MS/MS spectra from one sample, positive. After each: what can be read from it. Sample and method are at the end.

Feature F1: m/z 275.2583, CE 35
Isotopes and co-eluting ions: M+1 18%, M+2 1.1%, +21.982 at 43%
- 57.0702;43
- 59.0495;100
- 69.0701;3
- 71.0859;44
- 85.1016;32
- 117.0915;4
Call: Ion C16H35O3+, likely [M+H]+ of C16H34O3; structure open. Retention 478 s.
Peaks: m/z 57.0702 C4H9+; m/z 59.0495 C3H7O+; m/z 71.0859 C5H11+; m/z 85.1016 C6H13+ loss of C10H22O3
Possible structures for C16H34O3 [M+H]+ (probability): 1-(1-decoxypropan-2-yloxy)propan-2-ol, CCCCCCCCCCOCC(C)OCC(C)O (0.11); CC(C)CCCC(C)CCOCC(C)OCC(C)O (in silico) (0.08); something else (0.81)

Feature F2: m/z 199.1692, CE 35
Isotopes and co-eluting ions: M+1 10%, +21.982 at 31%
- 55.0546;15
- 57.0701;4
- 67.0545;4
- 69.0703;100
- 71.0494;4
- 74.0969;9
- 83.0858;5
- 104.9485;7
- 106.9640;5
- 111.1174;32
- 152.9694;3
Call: Composition C12H23O2+; not identified further. Retention 480 s.
Peaks: m/z 55.0546 C4H7+ loss of C8H16O2; m/z 57.0701 C4H9+ loss of C8H14O2; m/z 69.0703 C5H9+ loss of C7H14O2; m/z 71.0494 C4H7O+ loss of C8H16O; m/z 83.0858 C6H11+ loss of C6H12O2; m/z 111.1174 C8H15+ loss of C4H8O2

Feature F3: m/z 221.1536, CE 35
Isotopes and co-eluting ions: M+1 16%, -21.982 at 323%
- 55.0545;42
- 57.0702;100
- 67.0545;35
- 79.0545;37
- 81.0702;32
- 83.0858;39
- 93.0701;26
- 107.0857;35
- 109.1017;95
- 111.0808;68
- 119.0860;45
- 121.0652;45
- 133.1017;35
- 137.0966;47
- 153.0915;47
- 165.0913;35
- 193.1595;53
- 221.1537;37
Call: Composition C14H21O2+; not identified further. Retention 477 s.
Peaks: m/z 55.0545 C4H7+ loss of C10H14O2; m/z 57.0702 C4H9+ loss of C10H12O2; m/z 67.0545 C5H7+ loss of C9H14O2; m/z 79.0545 C6H7+ loss of C8H14O2; m/z 81.0702 C6H9+ loss of C8H12O2; m/z 83.0858 C6H11+ loss of C8H10O2; m/z 93.0701 C7H9+ loss of C7H12O2; m/z 107.0857 C8H11+ loss of C6H10O2; m/z 109.1017 C8H13+ loss of C6H8O2; m/z 111.0808 C7H11O+ loss of C7H10O; m/z 119.0860 C9H11+ loss of C5H10O2; m/z 121.0652 C8H9O+ loss of C6H12O; m/z 133.1017 C10H13+ loss of C4H8O2; m/z 137.0966 C9H13O+ loss of C5H8O; m/z 153.0915 C9H13O2+ loss of C5H8; m/z 165.0913 C10H13O2+ loss of C4H8; m/z 193.1595 C13H21O+ loss of CO; m/z 221.1537 C14H21O2+ (precursor)

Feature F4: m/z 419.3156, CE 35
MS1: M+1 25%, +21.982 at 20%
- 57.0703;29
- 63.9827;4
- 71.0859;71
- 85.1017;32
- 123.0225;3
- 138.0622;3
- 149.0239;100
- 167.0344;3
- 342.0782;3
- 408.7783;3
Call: Ion C26H43O4+; neutral C26H42O4, RDBE 6; structure open. Retention 480 s.
Peaks: m/z 57.0703 C4H9+; m/z 71.0859 C5H11+; m/z 85.1017 C6H13+; m/z 149.0239 C8H5O3+

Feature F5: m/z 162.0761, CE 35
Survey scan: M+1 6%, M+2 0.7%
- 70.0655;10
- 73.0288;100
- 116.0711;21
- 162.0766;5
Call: Composition C6H12NO4+; not identified further. Retention 480 s.
Peaks: m/z 70.0655 C4H8N+ loss of C2H4O4; m/z 73.0288 C3H5O2+ loss of C3H7NO2; m/z 116.0711 C5H10NO2+ loss of CH2O2; m/z 162.0766 C6H12NO4+ (precursor)

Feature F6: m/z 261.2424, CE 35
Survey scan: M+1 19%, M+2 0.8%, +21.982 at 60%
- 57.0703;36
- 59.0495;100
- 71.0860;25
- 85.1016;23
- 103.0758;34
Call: Ion C15H33O3+, likely [M+H]+ of C15H32O3; structure open. Likely class: Organooxygen compounds. Retention 480 s.
Peaks: m/z 57.0703 C4H9+; m/z 59.0495 C3H7O+; m/z 71.0860 C5H11+ loss of C10H22O3; m/z 85.1016 C6H13+ loss of C9H20O3; m/z 103.0758 C5H11O2+ loss of C10H22O
Possible structures for C15H32O3 [M+H]+ (probability): 1-[2-(2-methoxyethoxy)ethoxy]decane, CCCCCCCCCCOCCOCCOC (0.45); something else (0.55)

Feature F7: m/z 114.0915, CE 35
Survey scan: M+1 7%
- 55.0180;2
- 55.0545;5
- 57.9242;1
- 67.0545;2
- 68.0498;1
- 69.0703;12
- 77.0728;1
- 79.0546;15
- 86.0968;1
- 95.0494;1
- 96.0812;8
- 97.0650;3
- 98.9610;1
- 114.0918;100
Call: Composition C6H12NO+; not identified further. Retention 478 s.
Peaks: m/z 55.0180 C3H3O+ loss of C3H9N; m/z 55.0545 C4H7+ loss of C2H5NO; m/z 67.0545 C5H7+ loss of CH5NO; m/z 68.0498 C4H6N+ loss of C2H6O; m/z 69.0703 C5H9+ loss of CH3NO; m/z 79.0546 C6H7+ loss of H2O + NH3; m/z 86.0968 C5H12N+ loss of CO; m/z 96.0812 C6H10N+ loss of H2O; m/z 97.0650 C6H9O+ loss of NH3; m/z 114.0918 C6H12NO+ (precursor)

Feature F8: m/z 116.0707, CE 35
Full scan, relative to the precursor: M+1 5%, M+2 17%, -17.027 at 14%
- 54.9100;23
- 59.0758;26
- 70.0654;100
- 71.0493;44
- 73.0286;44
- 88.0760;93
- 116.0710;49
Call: Composition C5H10NO2+; not identified further. Retention 479 s.
Peaks: m/z 70.0654 C4H8N+ loss of CH2O2; m/z 71.0493 C4H7O+ loss of CH3NO; m/z 73.0286 C3H5O2+ loss of C2H5N; m/z 88.0760 C4H10NO+ loss of CO; m/z 116.0710 C5H10NO2+ (precursor)

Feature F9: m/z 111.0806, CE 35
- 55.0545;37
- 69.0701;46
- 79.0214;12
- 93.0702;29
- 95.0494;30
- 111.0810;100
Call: Composition C7H11O+; not identified further. Possibly formed in the source. Retention 479 s.
Peaks: m/z 55.0545 C4H7+ loss of C3H4O; m/z 69.0701 C5H9+ loss of C2H2O; m/z 93.0702 C7H9+ loss of H2O; m/z 95.0494 C6H7O+ loss of CH4; m/z 111.0810 C7H11O+ (precursor)

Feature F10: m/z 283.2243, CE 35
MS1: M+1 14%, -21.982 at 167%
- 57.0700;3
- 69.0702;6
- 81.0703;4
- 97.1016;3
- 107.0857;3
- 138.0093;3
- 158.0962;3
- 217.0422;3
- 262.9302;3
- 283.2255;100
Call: Ion C15H32NaO3+, likely [M+Na]+ of C15H32O3; structure open. Likely class: Organooxygen compounds. Another ion of the same compound would help confirm this. Retention 481 s.
Peaks: m/z 57.0700 C4H9+; m/z 69.0702 C5H9+; m/z 81.0703 C6H9+; m/z 97.1016 C7H13+ loss of C8H19NaO3; m/z 107.0857 C8H11+ loss of C7H21NaO3; m/z 283.2255 C15H32NaO3+ (precursor)

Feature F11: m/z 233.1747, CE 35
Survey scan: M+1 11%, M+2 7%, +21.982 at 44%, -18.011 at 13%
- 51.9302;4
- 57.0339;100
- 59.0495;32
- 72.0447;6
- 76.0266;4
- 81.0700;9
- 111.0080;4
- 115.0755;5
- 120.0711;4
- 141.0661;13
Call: Composition C12H25O4+; not identified further. Retention 476 s.
Peaks: m/z 57.0339 C3H5O+ loss of C9H20O3; m/z 59.0495 C3H7O+ loss of C9H18O3; m/z 81.0700 C6H9+ loss of C6H16O4; m/z 115.0755 C6H11O2+ loss of C6H14O2
Possible structures (probability): C=CCOCC(C)OCC(C)OCC(C)O as [M+H]+ (0.05); Tetrapropylene glycol, CC(O)COC(C)COC(C)COC(C)CO as [M+H-H2O]+ (0.05); something else (0.90)

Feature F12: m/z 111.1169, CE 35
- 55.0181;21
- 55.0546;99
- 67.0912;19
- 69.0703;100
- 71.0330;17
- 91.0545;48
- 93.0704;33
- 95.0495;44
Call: Composition C8H15+; not identified further. Retention 477 s.
Peaks: m/z 55.0546 C4H7+ loss of C4H8; m/z 69.0703 C5H9+ loss of C3H6

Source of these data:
Source: Vibrio cholerae
MS platform: Thermo Fusion Orbitrap
Strain: N16961 background
Material: bacterial cells
Method: rp pos
Sample: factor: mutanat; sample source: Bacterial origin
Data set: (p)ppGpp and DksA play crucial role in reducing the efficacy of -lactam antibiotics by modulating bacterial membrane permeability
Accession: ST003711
